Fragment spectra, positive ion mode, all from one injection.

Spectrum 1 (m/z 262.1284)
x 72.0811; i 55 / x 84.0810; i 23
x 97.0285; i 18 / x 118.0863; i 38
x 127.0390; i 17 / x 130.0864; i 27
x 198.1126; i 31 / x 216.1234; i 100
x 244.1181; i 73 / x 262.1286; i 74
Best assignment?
Main product ions: 244.1181 C11H18NO5+, 216.1234 C10H18NO4+, 118.0863 C5H12NO2+, 72.0811 C4H10N+. Composition C11H20NO6+; not identified further. Class: Carboxylic acids and derivatives. Observed at 0.3 min.
Chance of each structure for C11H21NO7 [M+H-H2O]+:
N-(1-Deoxy-1-fructosyl)valine, CC(C)C(NCC1(O)OC(CO)C(O)C1O)C(=O)O: 16%
CC(C)C(NCC(=O)C(O)C(O)C(O)CO)C(=O)O: 10%
N-(1-deoxy-fructopyranos-1-yl)-valine betaine, CC(C)C(NCC1(O)OCC(O)C(O)C1O)C(=O)O: 4%
other: 70%

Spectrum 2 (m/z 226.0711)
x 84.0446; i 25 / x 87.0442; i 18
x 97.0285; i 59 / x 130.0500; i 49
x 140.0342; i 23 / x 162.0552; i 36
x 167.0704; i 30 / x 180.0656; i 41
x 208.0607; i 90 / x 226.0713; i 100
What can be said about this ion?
Peaks explained: 208.0607 C10H10NO4+, 97.0285 C5H5O2+. Composition C10H12NO5+; not identified further. Class: Carboxylic acids and derivatives. Observed at 0.3 min.

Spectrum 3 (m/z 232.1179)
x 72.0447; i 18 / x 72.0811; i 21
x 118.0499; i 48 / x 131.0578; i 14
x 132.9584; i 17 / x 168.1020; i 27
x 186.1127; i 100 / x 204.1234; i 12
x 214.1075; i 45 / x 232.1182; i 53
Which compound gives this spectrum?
Main product ions: 214.1075 C10H16NO4+, 186.1127 C9H16NO3+, 168.1020 C9H14NO2+, 118.0499 C4H8NO3+. Composition C10H18NO5+; not identified further. Class: Carboxylic acids and derivatives. Observed at 0.3 min.
Chance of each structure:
CC(C)C(NCC(=O)C(O)C(O)CO)C(=O)O as [M+H-H2O]+: 8%
CC(C)C(C(=O)O)N1CC(O)CC1C(=O)O as [M+H]+: 5%
other: 87%

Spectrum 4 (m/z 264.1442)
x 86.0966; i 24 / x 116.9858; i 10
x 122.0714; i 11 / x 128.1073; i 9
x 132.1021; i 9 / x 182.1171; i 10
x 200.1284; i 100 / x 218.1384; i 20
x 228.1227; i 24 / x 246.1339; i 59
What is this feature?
C11H22NO6+; most likely C11H21NO6 as [M+H]+. No structure assigned. Class: Carboxylic acids and derivatives. Observed at 0.4 min.
Chance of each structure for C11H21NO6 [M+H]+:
CC(C)CC(NCC(=O)C(O)C(O)CO)C(=O)O: 19%
CC(C)CC(NCC1(O)OCC(O)C1O)C(=O)O (in silico): 6%
other: 75%

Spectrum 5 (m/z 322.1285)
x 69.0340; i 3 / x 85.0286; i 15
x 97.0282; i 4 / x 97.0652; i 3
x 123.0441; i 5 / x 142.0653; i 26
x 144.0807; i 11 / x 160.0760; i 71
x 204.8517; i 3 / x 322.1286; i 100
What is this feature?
Composition C16H20NO6+; not identified further. Observed at 0.4 min.

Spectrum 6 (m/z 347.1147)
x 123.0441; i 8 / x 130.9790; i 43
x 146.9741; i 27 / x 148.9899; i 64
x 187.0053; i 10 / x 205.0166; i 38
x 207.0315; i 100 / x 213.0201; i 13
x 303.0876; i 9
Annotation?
Unassigned. Observed at 0.6 min.

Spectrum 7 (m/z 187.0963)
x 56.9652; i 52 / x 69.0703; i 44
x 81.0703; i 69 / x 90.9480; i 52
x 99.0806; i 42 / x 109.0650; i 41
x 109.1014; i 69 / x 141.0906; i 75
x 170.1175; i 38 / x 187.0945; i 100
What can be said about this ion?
Assigned ions: 141.0906 C8H13O2+, 81.0703 C6H9+. C9H15O4+; most likely C9H14O4 as [M+H]+. No structure assigned. Observed at 0.7 min.

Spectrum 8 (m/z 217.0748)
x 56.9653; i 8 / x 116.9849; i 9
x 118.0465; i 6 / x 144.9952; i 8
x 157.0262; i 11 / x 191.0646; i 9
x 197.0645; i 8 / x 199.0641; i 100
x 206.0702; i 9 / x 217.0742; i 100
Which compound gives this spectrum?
Unknown. Observed at 0.9 min.

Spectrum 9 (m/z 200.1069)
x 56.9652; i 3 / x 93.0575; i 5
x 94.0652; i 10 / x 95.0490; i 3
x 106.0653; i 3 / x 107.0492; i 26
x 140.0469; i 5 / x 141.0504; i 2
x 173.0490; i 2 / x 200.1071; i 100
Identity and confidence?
C13H14NO+; most likely C13H13NO as [M+H]+. No structure assigned. Observed at 0.9 min.

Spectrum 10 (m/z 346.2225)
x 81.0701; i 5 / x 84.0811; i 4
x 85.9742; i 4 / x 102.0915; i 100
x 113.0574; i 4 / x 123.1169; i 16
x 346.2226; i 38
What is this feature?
Fragment formulas: 123.1169 C9H15+, 102.0915 C5H12NO+, 84.0811 C5H10N+, 81.0701 C6H9+. C17H32NO6+; most likely C17H31NO6 as [M+H]+. No structure assigned. Observed at 1.0 min.
Chance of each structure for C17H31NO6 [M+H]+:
CC1(C)CC(OC(=O)CCC(=O)OCCO)CC(C)(C)N1CCO (in silico): 16%
CC1(C)CC(OCCOC(=O)CCC(=O)O)CC(C)(C)N1CCO (in silico): 5%
other: 79%

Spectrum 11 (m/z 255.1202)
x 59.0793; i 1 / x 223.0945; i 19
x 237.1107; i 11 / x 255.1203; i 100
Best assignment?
Fragments: 237.1107 C11H18NaO4+, 223.0945 C10H16NaO4+. Composition C11H20NaO5+; not identified further. Observed at 1.1 min.

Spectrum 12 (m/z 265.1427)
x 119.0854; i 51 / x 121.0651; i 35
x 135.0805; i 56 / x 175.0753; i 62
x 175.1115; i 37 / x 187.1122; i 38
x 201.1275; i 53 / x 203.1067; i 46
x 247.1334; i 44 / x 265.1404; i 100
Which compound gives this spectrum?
No confident match or formula. Observed at 1.6 min.

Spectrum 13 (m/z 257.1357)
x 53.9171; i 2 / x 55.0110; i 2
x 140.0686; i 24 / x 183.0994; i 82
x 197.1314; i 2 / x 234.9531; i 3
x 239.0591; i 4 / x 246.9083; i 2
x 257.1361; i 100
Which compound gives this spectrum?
C11H22NaO5+; most likely C11H22O5 as [M+Na]+. No structure assigned. Observed at 1.6 min.

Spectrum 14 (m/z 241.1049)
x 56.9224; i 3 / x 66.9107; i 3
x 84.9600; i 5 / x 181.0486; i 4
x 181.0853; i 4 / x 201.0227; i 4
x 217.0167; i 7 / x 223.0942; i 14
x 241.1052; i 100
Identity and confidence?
Not annotated. Observed at 1.7 min.

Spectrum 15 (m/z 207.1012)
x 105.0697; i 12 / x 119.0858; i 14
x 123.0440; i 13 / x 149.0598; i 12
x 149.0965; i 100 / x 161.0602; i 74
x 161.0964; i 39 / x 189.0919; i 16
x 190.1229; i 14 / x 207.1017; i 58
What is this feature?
Peaks explained: 161.0602 C10H9O2+, 149.0965 C10H13O+. Composition C12H15O3+; not identified further. Observed at 1.7 min.

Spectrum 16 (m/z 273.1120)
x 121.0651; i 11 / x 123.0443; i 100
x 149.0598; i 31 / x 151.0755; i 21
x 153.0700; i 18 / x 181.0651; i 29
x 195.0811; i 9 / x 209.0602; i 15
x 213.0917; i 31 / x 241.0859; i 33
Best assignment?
Fragment formulas: 241.0859 C15H13O3+, 213.0917 C14H13O2+, 149.0598 C9H9O2+, 123.0443 C7H7O2+. C16H17O4+; most likely C16H16O4 as [M+H]+. No structure assigned. Observed at 1.8 min.
Chance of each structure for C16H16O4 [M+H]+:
3,3'-dimethoxystilbene-4,4'-diol, COc1cc(C=Cc2ccc(O)c(OC)c2)ccc1O: 30%
COc1ccc(C=Cc2ccc(OC)c(O)c2)cc1O: 7%
COc1cc(C=Cc2cccc(OC)c2O)ccc1O: 6%
other: 57%

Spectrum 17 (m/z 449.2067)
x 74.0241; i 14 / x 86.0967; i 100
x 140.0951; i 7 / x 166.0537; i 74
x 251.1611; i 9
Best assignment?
Main product ions: 166.0537 C5H12NO3S+, 86.0967 C5H12N+, 74.0241 C2H4NO2+. C18H33N4O7S+; most likely C18H32N4O7S as [M+H]+. No structure assigned. Observed at 1.8 min.
Chance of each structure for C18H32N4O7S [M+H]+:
CC(=O)NC(C)C(=O)NCC(=O)NC(CC(C)C)C(=O)NC(CCS(C)=O)C(=O)O (in silico): 6%
CCC(C)C(NC(=O)CNC(=O)C(C)NC(C)=O)C(=O)NC(CCS(C)=O)C(=O)O (in silico): 4%
other: 90%

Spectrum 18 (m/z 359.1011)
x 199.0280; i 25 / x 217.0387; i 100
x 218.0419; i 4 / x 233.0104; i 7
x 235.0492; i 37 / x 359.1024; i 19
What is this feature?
Not annotated. Observed at 1.9 min.

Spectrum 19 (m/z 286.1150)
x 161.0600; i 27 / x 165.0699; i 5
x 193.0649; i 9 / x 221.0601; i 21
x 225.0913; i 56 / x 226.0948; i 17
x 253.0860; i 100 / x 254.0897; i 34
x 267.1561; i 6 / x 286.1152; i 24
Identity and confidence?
Unassigned. Observed at 1.9 min.

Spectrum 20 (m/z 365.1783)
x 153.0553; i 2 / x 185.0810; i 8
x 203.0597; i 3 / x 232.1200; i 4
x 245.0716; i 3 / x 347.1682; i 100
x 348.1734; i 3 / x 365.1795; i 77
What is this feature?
Unassigned. Observed at 2.0 min.

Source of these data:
Acquired on: Q Exactive
Study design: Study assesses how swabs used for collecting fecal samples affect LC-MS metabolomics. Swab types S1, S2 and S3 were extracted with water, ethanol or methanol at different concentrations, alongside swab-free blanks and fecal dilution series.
Method: C18 RP-UHPLC Q Exactive positive
Run type: blank
Project: Mass Spectrometric Assessment of Swabs Used for Sample Collection
